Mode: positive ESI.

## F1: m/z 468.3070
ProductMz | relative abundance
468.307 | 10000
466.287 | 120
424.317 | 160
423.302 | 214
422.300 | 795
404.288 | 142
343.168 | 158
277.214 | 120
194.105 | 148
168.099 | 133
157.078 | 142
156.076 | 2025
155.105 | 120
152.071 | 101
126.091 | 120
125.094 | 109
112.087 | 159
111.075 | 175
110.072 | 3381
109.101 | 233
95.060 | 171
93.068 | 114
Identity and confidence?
Likely formula C24H41N3O6 ([M+H]+, ion C24H42N3O6+). Retention 4.3 min.
Peak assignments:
  m/z 468.307 C24H42N3O6+ (precursor)
  m/z 424.317 C23H42N3O4+ (CO2 lost)
  m/z 422.300 C23H40N3O4+ (CH2O2 lost)
  m/z 156.076 C6H10N3O2+
  m/z 112.087 C5H10N3+
  m/z 110.072 C5H8N3+
  m/z 109.101 C8H13+
  m/z 95.060 C5H7N2+

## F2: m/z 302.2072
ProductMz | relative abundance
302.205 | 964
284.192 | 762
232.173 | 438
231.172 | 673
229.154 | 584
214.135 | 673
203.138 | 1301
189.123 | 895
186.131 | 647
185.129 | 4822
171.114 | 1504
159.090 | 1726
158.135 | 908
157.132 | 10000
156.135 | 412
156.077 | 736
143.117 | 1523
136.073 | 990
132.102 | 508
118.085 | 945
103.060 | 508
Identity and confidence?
Likely formula C14H27N3O4 ([M+H]+, ion C14H28N3O4+). Retention 3.1 min.
Peak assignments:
  m/z 302.205 C14H28N3O4+ (precursor)
  m/z 231.172 C11H23N2O3+ (C3H5NO lost)
  m/z 229.154 C11H21N2O3+ (C3H7NO lost)
  m/z 203.138 C9H19N2O3+ (C5H9NO lost)
  m/z 189.123 C8H17N2O3+ (C6H11NO lost)
  m/z 185.129 C9H17N2O2+ (C5H11NO2 lost)
  m/z 157.132 C8H17N2O+ (C6H11NO3 lost)
  m/z 156.077 C6H10N3O2+ (C8H18O2 lost)
  m/z 132.102 C6H14NO2+ (C8H14N2O2 lost)
Ranked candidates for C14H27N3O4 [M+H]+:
  Ala-Leu-Val, CC(C)CC(NC(=O)C(C)N)C(=O)NC(C(=O)O)C(C)C (0.17)
  Ala-Ile-Val, CCC(C)C(NC(=O)C(C)N)C(=O)NC(C(=O)O)C(C)C (0.09)
  Ala-Val-Leu, CC(C)CC(NC(=O)C(NC(=O)C(C)N)C(C)C)C(=O)O (0.03)
  other (0.71)

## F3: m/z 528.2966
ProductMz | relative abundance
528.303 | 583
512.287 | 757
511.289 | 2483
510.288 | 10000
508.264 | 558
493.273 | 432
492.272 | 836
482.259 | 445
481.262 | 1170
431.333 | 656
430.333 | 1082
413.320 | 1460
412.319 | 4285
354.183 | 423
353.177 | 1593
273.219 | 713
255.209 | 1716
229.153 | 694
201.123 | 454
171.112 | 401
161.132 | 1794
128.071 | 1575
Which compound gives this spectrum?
Likely formula C27H45NO7S ([M+H]+, ion C27H46NO7S+). Likely class: Steroids and steroid derivatives. Retention 3.8 min.
Peak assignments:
  m/z 528.303 C27H46NO7S+ (precursor)
  m/z 510.288 C27H44NO6S+ (H2O lost)
  m/z 482.259 C25H40NO6S+ (C2H6O lost)
  m/z 481.262 C26H41O6S+ (CH5NO lost)
  m/z 430.333 C27H44NO3+ (H2O4S lost)
  m/z 353.177 C19H29O4S+ (C8H17NO3 lost)
  m/z 161.132 C12H17+
  m/z 128.071 C6H10NO2+

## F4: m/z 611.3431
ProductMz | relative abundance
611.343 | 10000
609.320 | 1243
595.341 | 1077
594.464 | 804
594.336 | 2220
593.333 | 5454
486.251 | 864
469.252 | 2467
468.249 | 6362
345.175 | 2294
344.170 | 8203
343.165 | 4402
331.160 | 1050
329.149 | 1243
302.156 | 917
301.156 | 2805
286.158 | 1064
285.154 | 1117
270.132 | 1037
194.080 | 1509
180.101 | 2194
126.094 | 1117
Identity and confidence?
Likely formula C33H46N4O7 ([M+H]+, ion C33H47N4O7+). Retention 4.2 min.
Peak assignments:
  m/z 611.343 C33H47N4O7+ (precursor)
  m/z 593.333 C33H45N4O6+ (H2O lost)
  m/z 468.249 C26H34N3O5+ (C7H13NO2 lost)
  m/z 344.170 C16H26NO7+
  m/z 343.165 C19H23N2O4+
  m/z 331.160 C13H23N4O6+
  m/z 329.149 C18H21N2O4+
  m/z 301.156 C17H21N2O3+
  m/z 286.158 C21H20N+
  m/z 194.080 C10H12NO3+
  m/z 180.101 C8H12N4O+•

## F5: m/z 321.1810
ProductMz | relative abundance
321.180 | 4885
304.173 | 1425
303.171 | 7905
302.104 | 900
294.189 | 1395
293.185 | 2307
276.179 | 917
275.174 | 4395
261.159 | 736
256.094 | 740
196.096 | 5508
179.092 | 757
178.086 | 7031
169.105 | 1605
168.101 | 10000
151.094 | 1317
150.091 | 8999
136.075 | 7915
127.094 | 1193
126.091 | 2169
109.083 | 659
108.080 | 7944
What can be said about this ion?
Likely formula C17H24N2O4 ([M+H]+, ion C17H25N2O4+). Retention 4.2 min.
Peak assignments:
  m/z 321.180 C17H25N2O4+ (precursor)
  m/z 303.171 C17H23N2O3+ (H2O lost)
  m/z 293.185 C16H25N2O3+ (CO lost)
  m/z 275.174 C16H23N2O2+ (CH2O2 lost)
  m/z 261.159 C15H21N2O2+ (C2H4O2 lost)
  m/z 196.096 C10H14NO3+ (C7H11NO lost)
  m/z 178.086 C10H12NO2+ (C7H13NO2 lost)
  m/z 168.101 C9H14NO2+ (C8H11NO2 lost)
  m/z 150.091 C9H12NO+ (C8H13NO3 lost)
  m/z 136.075 C8H10NO+ (C9H15NO3 lost)
  m/z 126.091 C7H12NO+ (C10H13NO3 lost)
  m/z 108.080 C7H10N+

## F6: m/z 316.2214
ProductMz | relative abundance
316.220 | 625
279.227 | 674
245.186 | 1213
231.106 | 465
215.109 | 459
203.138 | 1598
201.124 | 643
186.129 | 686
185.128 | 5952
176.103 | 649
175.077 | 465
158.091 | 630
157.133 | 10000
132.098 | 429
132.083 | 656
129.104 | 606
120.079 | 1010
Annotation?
Likely formula C15H29N3O4 ([M+H]+, ion C15H30N3O4+). Retention 3.4 min.
Peak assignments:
  m/z 316.220 C15H30N3O4+ (precursor)
  m/z 245.186 C12H25N2O3+ (C3H5NO lost)
  m/z 203.138 C9H19N2O3+ (C6H11NO lost)
  m/z 201.124 C9H17N2O3+ (C6H13NO lost)
  m/z 185.128 C9H17N2O2+ (C6H13NO2 lost)
  m/z 176.103 C6H14N3O3+ (C9H16O lost)
  m/z 158.091 C6H12N3O2+ (C9H18O2 lost)
  m/z 157.133 C8H17N2O+ (C7H13NO3 lost)
Ranked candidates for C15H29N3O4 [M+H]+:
  Leu-Ala-Leu, CC(C)CC(N)C(=O)NC(C)C(=O)NC(CC(C)C)C(=O)O (0.06)
  Ala-Ile-Ile, CCC(C)C(NC(=O)C(NC(=O)C(C)N)C(C)CC)C(=O)O (0.03)
  Ala-Leu-Ile, CCC(C)C(NC(=O)C(CC(C)C)NC(=O)C(C)N)C(=O)O (0.03)
  other (0.88)

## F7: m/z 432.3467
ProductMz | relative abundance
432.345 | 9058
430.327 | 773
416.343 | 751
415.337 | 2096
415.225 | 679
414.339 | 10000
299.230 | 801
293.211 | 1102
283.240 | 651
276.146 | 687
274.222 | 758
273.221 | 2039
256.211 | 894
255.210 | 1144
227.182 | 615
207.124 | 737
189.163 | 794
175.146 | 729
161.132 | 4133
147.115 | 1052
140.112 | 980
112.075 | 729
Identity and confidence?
Likely formula C27H45NO3 ([M+H]+, ion C27H46NO3+). Retention 4.5 min.
Peak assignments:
  m/z 432.345 C27H46NO3+ (precursor)
  m/z 414.339 C27H44NO2+ (H2O lost)
  m/z 293.211 C18H29O3+ (C9H17N lost)
  m/z 283.240 C21H31+ (C6H15NO3 lost)
  m/z 273.221 C19H29O+ (C8H17NO2 lost)
  m/z 255.210 C19H27+ (C8H19NO3 lost)
  m/z 189.163 C14H21+
  m/z 161.132 C12H17+
  m/z 112.075 C6H10NO+
Ranked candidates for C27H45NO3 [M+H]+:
  CC1CNC2(OC3CC4C5CCC6CC(O)CCC6(C)C5CCC4(C)C3C2C)C(O)C1 (0.09)
  CC1CNC2C(C)C3C(CC4C5CCC6CC(O)CCC6(C)C5CCC43C)OC2(O)C1 (0.04)
  CC1CNC2(CC1O)OC1CC3C4CCC5CC(O)CCC5(C)C4CCC3(C)C1C2C (0.04)
  other (0.83)

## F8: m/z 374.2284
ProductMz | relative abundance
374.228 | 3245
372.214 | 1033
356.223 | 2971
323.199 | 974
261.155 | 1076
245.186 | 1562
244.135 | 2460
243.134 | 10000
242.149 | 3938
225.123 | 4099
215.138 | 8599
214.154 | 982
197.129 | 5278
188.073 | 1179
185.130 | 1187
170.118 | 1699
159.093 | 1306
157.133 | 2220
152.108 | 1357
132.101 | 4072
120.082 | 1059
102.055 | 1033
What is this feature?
Composition C17H32N3O6+; not identified further. Retention 3.5 min.
Peak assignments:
  m/z 374.228 C17H32N3O6+ (precursor)
  m/z 245.186 C12H25N2O3+ (C5H7NO3 lost)
  m/z 243.134 C11H19N2O4+ (C6H13NO2 lost)
  m/z 242.149 C11H20N3O3+ (C6H12O3 lost)
  m/z 225.123 C11H17N2O3+ (C6H15NO3 lost)
  m/z 215.138 C10H19N2O3+ (C7H13NO3 lost)
  m/z 214.154 C10H20N3O2+ (C7H12O4 lost)
  m/z 197.129 C10H17N2O2+ (C7H15NO4 lost)
  m/z 170.118 C9H16NO2+
  m/z 157.133 C8H17N2O+
  m/z 152.108 C9H14NO+
  m/z 132.101 C6H14NO2+
  m/z 120.082 C8H10N+
  m/z 102.055 C4H8NO2+
Ranked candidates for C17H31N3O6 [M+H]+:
  CC(C)CC(NC(=O)C(CC(C)C)NC(=O)CCC(N)C(=O)O)C(=O)O (0.16)
  Glu-Ile-Leu, CCC(C)C(NC(=O)C(N)CCC(=O)O)C(=O)NC(CC(C)C)C(=O)O (0.09)
  Glu-Leu-Ile, CCC(C)C(NC(=O)C(CC(C)C)NC(=O)C(N)CCC(=O)O)C(=O)O (0.05)
  other (0.70)

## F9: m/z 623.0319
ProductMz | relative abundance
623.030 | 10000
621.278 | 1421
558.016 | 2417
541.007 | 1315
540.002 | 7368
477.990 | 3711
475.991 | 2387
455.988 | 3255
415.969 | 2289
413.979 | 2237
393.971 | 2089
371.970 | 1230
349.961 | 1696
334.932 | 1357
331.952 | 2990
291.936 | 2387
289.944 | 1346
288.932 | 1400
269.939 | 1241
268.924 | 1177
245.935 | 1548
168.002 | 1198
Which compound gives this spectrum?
Unknown. Retention 3.2 min.

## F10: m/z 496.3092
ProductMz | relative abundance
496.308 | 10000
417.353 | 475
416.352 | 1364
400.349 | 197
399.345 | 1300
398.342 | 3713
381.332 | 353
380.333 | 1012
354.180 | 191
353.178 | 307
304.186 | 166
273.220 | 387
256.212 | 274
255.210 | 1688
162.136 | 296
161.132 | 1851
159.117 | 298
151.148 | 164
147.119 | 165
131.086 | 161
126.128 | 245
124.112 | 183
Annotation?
Likely formula C27H45NO5S ([M+H]+, ion C27H46NO5S+). Retention 4.6 min.
Peak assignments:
  m/z 496.308 C27H46NO5S+ (precursor)
  m/z 416.352 C27H46NO2+ (SO3 lost)
  m/z 398.342 C27H44NO+ (H2O4S lost)
  m/z 380.333 C24H46NS+ (C3O5 lost)
  m/z 353.178 C19H29O4S+ (C8H17NO lost)
  m/z 273.220 C19H29O+
  m/z 255.210 C19H27+
  m/z 161.132 C12H17+
  m/z 159.117 C12H15+
  m/z 151.148 C11H19+
  m/z 131.086 C10H11+
  m/z 126.128 C8H16N+
  m/z 124.112 C8H14N+
Ranked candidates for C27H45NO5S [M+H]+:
  CC1CCC2(NC1)OC1CC3C4CCC5CC(OS(=O)(=O)O)CCC5(C)C4CCC3(C)C1C2C (in silico) (0.19)
  other (0.81)

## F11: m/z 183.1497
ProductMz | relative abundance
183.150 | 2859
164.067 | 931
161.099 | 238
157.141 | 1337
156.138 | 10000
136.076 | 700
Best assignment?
Likely formula C10H18N2O ([M+H]+, ion C10H19N2O+). Retention 4.0 min.
Peak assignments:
  m/z 183.150 C10H19N2O+ (precursor)
  m/z 156.138 C9H18NO+ (HCN lost)

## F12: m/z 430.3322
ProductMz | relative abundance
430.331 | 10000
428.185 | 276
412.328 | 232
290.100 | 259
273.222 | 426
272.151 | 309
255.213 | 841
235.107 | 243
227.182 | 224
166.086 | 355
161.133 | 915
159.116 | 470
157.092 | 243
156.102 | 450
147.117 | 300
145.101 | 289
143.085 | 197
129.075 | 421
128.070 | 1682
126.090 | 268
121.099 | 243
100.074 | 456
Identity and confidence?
Composition C27H44NO3+; not identified further. Retention 4.4 min.
Peak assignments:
  m/z 430.331 C27H44NO3+ (precursor)
  m/z 273.222 C19H29O+ (C8H15NO2 lost)
  m/z 166.086 C9H12NO2+
  m/z 161.133 C12H17+
  m/z 159.116 C12H15+
  m/z 156.102 C8H14NO2+
  m/z 147.117 C11H15+
  m/z 145.101 C11H13+
  m/z 143.085 C11H11+
  m/z 128.070 C6H10NO2+
  m/z 126.090 C7H12NO+

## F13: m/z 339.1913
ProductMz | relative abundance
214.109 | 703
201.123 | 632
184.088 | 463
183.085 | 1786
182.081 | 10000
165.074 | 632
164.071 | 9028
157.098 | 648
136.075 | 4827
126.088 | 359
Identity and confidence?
No confident match or formula. Retention 4.0 min.

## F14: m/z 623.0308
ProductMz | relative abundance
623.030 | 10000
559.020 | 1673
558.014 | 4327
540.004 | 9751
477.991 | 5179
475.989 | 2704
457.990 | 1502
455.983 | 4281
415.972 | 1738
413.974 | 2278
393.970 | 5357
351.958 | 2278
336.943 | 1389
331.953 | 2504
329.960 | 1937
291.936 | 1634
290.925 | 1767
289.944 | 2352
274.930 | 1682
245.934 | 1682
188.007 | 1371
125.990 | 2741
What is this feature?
No annotation. Retention 1.7 min.

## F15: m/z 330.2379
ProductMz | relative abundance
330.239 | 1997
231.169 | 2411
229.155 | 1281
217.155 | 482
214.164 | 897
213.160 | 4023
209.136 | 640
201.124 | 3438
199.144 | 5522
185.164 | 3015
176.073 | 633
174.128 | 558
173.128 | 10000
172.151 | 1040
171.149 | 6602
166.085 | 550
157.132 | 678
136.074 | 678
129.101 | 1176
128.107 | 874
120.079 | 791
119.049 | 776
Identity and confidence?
Likely formula C16H31N3O4 ([M+H]+, ion C16H32N3O4+). Retention 3.4 min.
Peak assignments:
  m/z 330.239 C16H32N3O4+ (precursor)
  m/z 231.169 C11H23N2O3+ (C5H9NO lost)
  m/z 229.155 C11H21N2O3+ (C5H11NO lost)
  m/z 217.155 C10H21N2O3+ (C6H11NO lost)
  m/z 213.160 C11H21N2O2+ (C5H11NO2 lost)
  m/z 201.124 C9H17N2O3+ (C7H15NO lost)
  m/z 199.144 C10H19N2O2+ (C6H13NO2 lost)
  m/z 185.164 C10H21N2O+ (C6H11NO3 lost)
  m/z 173.128 C8H17N2O2+ (C8H15NO2 lost)
  m/z 171.149 C9H19N2O+ (C7H13NO3 lost)
  m/z 128.107 C7H14NO+
  m/z 119.049 C8H7O+
Ranked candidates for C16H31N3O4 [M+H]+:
  Val-Val-Ile, CCC(C)C(NC(=O)C(NC(=O)C(N)C(C)C)C(C)C)C(=O)O (0.16)
  Val-Val-Leu, CC(C)CC(NC(=O)C(NC(=O)C(N)C(C)C)C(C)C)C(=O)O (0.12)
  other (0.72)

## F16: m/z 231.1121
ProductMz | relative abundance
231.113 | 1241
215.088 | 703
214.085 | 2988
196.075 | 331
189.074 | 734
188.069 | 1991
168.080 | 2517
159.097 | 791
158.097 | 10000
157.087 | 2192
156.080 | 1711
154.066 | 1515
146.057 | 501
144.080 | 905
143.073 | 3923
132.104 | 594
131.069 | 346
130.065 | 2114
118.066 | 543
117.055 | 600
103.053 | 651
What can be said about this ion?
C13H14N2O2, seen as [M+H]+. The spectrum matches Tetrahydroharman-3-carboxylic acid, CC1NC(C(=O)O)Cc2c1[nH]c1ccccc21 (MSI level 2). Retention 2.9 min.
Peak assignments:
  m/z 231.113 C13H15N2O2+ (precursor)
  m/z 214.085 C13H12NO2+ (NH3 lost)
  m/z 196.075 C13H10NO+ (H2O + NH3 lost)
  m/z 168.080 C12H10N+ (CH5NO2 lost)
  m/z 158.097 C11H12N+ (C2H3NO2 lost)
  m/z 156.080 C11H10N+ (C2H5NO2 lost)
  m/z 154.066 C11H8N+ (C2H7NO2 lost)
  m/z 144.080 C10H10N+ (C3H5NO2 lost)
  m/z 143.073 C10H9N+•
  m/z 130.065 C9H8N+ indolylmethyl (quinolinium)

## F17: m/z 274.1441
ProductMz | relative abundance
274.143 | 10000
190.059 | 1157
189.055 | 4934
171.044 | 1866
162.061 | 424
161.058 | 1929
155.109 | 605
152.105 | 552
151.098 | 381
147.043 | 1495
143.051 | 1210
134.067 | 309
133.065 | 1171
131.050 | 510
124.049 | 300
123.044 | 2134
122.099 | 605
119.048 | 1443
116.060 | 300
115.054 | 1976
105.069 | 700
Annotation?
Composition C16H20NO3+; not identified further. Retention 4.5 min.
Peak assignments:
  m/z 274.143 C16H20NO3+ (precursor)
  m/z 189.055 C11H9O3+ (C5H11N lost)
  m/z 171.044 C11H7O2+ (C5H13NO lost)
  m/z 147.043 C9H7O2+ (C7H13NO lost)
  m/z 133.065 C9H9O+ (C7H11NO2 lost)
  m/z 131.050 C9H7O+ (C7H13NO2 lost)
  m/z 123.044 C7H7O2+ (C9H13NO lost)
  m/z 115.054 C9H7+ (C7H13NO3 lost)
  m/z 105.069 C8H9+ (C8H11NO3 lost)

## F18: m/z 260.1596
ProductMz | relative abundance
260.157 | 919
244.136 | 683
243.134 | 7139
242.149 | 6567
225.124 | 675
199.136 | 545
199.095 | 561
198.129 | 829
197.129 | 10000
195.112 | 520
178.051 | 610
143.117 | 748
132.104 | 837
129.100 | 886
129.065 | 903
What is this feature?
Likely formula C11H21N3O4 ([M+H]+, ion C11H22N3O4+). Likely class: Carboxylic acids and derivatives. Retention 0.7 min.
Peak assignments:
  m/z 243.134 C11H19N2O4+ (NH3 lost)
  m/z 242.149 C11H20N3O3+ (H2O lost)
  m/z 225.124 C11H17N2O3+ (H2O + NH3 lost)
  m/z 197.129 C10H17N2O2+ (CH5NO2 lost)
  m/z 195.112 C10H15N2O2+ (CH7NO2 lost)

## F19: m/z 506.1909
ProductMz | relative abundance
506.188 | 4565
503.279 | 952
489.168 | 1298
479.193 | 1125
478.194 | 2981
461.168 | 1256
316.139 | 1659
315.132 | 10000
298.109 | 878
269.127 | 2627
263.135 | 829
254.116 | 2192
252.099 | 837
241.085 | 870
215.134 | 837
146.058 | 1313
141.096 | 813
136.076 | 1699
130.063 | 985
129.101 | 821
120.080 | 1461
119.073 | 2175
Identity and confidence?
Likely formula C27H27N3O7 ([M+H]+, ion C27H28N3O7+). Likely class: Carboxylic acids and derivatives. Retention 3.3 min.
Peak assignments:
  m/z 506.188 C27H28N3O7+ (precursor)
  m/z 489.168 C27H25N2O7+ (NH3 lost)
  m/z 478.194 C26H28N3O6+ (CO lost)
  m/z 461.168 C26H25N2O6+ (CH3NO lost)
  m/z 315.132 C14H21NO7+•
  m/z 269.127 C16H17N2O2+
  m/z 254.116 C16H16NO2+
  m/z 252.099 C11H14N3O4+
  m/z 136.076 C8H10NO+
  m/z 119.073 C8H9N+•
Ranked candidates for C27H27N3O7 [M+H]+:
  NC1Cc2ccc(O)c(c2)Oc2ccc(cc2)CC(C(=O)O)NC(=O)C(Cc2ccc(O)cc2)NC1=O (in silico) (0.14)
  NC1Cc2ccc(cc2)Oc2cc(ccc2O)CC(C(=O)O)N=C(O)C(Cc2ccc(O)cc2)N=C1O (in silico) (0.03)
  other (0.83)

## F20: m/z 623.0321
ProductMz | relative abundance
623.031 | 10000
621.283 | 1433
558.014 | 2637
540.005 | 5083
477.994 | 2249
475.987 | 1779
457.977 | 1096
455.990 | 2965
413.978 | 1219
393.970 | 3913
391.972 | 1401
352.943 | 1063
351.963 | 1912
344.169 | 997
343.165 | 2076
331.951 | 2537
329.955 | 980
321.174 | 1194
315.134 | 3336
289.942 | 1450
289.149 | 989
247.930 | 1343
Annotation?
Unknown. Retention 4.2 min.

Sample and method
Sample origin: Homo sapiens
Acquired on: maXis
Study design: Fecal samples from people with cystic fibrosis were profiled by LC-MS for GNPS analysis.
Clinical group: cystic fibrosis
Material: feces
Dataset: CF Fecal study
